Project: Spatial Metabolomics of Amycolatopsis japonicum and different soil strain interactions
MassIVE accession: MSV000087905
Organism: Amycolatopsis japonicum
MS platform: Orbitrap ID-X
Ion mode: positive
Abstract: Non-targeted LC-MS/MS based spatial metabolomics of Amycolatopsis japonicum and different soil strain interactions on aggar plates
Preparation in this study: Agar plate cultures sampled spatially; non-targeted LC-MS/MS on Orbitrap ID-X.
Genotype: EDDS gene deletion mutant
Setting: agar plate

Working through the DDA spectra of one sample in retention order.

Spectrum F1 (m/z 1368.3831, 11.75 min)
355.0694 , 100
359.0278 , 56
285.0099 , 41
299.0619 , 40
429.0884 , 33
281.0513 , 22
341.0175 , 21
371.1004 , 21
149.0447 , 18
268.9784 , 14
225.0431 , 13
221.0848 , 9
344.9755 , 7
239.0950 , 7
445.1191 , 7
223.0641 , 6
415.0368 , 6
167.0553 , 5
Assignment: Not annotated.

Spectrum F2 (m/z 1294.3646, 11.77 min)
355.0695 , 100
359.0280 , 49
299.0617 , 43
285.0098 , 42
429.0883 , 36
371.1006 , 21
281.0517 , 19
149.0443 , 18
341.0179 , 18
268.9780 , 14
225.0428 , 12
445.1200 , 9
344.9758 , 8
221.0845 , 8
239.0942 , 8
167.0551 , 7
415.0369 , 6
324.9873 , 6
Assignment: Not annotated.

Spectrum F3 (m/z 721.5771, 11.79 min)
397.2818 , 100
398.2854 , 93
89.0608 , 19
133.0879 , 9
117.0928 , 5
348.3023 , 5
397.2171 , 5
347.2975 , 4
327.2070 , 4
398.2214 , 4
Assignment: No confident match or formula.

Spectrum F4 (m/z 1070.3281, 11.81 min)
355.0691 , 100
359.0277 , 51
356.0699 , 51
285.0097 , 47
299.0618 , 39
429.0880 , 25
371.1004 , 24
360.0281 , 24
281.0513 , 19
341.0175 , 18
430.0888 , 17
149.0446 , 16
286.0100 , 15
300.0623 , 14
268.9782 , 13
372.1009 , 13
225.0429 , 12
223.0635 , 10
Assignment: Unassigned.

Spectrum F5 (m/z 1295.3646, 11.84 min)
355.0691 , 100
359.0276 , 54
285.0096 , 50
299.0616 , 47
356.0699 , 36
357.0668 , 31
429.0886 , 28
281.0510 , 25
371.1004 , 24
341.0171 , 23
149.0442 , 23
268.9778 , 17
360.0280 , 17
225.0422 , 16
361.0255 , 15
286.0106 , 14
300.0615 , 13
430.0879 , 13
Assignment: Not annotated.

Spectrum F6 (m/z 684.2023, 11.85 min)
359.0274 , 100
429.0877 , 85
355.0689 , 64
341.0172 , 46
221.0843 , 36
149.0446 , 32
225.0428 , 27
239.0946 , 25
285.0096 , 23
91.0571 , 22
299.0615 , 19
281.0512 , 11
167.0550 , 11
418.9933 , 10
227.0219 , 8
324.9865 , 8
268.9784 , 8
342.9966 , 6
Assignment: No annotation.

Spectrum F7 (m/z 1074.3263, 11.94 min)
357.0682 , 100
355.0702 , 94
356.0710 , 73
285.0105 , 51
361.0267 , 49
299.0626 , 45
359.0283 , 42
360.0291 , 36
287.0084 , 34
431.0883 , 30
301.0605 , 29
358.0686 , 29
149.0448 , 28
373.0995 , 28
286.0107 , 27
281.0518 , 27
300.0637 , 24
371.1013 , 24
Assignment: Unassigned.

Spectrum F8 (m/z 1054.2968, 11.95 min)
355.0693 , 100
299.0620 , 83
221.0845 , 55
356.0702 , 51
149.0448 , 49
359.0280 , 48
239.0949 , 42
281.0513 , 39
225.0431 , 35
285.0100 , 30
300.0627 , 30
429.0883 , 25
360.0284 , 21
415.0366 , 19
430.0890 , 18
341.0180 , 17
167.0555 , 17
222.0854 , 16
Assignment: Unknown.

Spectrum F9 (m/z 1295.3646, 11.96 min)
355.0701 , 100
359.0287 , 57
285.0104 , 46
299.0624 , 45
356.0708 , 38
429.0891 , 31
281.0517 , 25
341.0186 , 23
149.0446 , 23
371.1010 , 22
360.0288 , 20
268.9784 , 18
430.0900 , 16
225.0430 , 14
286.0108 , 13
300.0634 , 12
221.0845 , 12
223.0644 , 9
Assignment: Not annotated.

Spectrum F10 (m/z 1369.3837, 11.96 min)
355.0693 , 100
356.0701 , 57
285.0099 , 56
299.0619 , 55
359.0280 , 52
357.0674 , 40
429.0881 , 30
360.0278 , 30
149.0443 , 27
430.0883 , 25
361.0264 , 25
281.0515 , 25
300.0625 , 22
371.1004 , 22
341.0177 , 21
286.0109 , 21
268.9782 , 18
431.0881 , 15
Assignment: Not annotated.

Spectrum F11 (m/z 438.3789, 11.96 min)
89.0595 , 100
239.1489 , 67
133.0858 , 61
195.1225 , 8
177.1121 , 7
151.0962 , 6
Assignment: Ion C23H52NO6+, likely [M+NH4]+ of C23H48O6; structure open. Class: Organooxygen compounds.
Structure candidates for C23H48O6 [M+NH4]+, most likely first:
  2-[2-[2-[2-(2-tridecoxyethoxy)ethoxy]ethoxy]ethoxy]ethanol, CCCCCCCCCCCCCOCCOCCOCCOCCOCCO (13%)
  CCCCCCCCCCCC(C)OCCOCCOCCOCCOCCO (in silico) (8%)
  CCCCCCCC(CCCCC)OCCOCCOCCOCCOCCO (3%)
  something else (76%)
Peaks:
  m/z 239.1489 C10H23O6+
  m/z 195.1225 C8H19O5+
  m/z 151.0962 C6H15O4+

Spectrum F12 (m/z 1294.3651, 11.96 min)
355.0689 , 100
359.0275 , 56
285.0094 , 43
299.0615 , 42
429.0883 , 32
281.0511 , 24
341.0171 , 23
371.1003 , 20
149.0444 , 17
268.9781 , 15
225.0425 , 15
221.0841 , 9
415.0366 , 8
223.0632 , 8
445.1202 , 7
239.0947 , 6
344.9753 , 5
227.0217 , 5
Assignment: No annotation.

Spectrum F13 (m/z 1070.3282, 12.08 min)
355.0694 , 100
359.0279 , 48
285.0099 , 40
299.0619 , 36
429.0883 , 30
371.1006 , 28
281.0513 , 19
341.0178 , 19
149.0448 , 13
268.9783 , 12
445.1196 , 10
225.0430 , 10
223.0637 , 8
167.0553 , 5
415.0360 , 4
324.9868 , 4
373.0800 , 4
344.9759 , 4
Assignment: Unknown.

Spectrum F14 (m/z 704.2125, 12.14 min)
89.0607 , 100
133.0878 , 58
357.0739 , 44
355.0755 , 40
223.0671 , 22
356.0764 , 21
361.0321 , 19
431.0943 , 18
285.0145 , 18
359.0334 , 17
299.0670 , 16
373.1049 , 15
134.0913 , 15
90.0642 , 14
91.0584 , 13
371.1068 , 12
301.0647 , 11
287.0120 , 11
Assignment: Unassigned.

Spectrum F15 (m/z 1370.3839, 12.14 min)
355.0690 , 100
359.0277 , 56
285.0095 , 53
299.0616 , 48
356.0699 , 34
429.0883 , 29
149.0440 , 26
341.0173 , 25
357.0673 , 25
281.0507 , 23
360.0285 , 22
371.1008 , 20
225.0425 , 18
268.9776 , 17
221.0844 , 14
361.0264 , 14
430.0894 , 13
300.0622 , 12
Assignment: Unassigned.

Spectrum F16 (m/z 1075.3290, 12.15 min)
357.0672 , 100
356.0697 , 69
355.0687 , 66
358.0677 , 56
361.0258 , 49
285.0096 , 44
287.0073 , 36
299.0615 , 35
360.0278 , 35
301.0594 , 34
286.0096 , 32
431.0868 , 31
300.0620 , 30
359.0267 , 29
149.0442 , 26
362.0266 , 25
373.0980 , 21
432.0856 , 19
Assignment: No annotation.

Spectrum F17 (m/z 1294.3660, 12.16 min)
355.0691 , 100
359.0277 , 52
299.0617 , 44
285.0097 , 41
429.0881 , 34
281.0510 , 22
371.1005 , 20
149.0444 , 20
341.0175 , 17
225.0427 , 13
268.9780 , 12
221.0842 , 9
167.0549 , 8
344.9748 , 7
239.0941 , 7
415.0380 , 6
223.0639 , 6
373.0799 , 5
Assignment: Unassigned.

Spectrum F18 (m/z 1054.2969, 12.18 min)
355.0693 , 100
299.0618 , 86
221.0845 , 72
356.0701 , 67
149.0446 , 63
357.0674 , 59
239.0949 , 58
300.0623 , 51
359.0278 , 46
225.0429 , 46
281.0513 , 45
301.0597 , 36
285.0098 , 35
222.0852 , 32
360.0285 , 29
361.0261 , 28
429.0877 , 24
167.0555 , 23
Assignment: No annotation.

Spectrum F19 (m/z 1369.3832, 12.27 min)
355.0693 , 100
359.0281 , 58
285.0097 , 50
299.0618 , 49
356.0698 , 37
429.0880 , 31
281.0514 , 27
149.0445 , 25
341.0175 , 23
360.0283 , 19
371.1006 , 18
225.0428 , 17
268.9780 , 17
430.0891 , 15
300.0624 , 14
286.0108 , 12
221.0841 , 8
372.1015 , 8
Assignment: Unassigned.

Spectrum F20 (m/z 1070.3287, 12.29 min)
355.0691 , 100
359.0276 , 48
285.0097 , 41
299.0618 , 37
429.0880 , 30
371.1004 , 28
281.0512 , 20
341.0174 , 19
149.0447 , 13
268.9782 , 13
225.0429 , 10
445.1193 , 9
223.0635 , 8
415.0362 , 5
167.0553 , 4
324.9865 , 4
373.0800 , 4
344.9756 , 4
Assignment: No confident match or formula.

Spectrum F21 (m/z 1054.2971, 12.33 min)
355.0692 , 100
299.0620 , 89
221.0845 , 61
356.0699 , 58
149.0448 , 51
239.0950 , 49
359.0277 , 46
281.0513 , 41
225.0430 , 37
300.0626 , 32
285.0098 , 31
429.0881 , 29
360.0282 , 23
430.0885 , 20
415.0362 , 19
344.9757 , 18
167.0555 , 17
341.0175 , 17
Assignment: Unknown.

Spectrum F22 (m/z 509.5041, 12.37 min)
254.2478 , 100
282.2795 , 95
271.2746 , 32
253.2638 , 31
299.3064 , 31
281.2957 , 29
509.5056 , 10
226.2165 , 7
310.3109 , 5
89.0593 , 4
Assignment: Ion C32H65N2O2+, likely [M+H]+ of C32H64N2O2; structure open. Class: Fatty Acyls.
Structure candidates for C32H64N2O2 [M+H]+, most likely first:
  N-[2-(tetradecanoylamino)ethyl]hexadecanamide, CCCCCCCCCCCCCCCC(=O)NCCNC(=O)CCCCCCCCCCCCC (50%)
  something else (50%)
Peaks:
  m/z 509.5056 precursor
  m/z 310.3109 C20H40NO+
  m/z 282.2795 C18H36NO+
  m/z 271.2746 C16H35N2O+
  m/z 254.2478 C16H32NO+
  m/z 253.2638 C16H33N2+
  m/z 226.2165 C14H28NO+
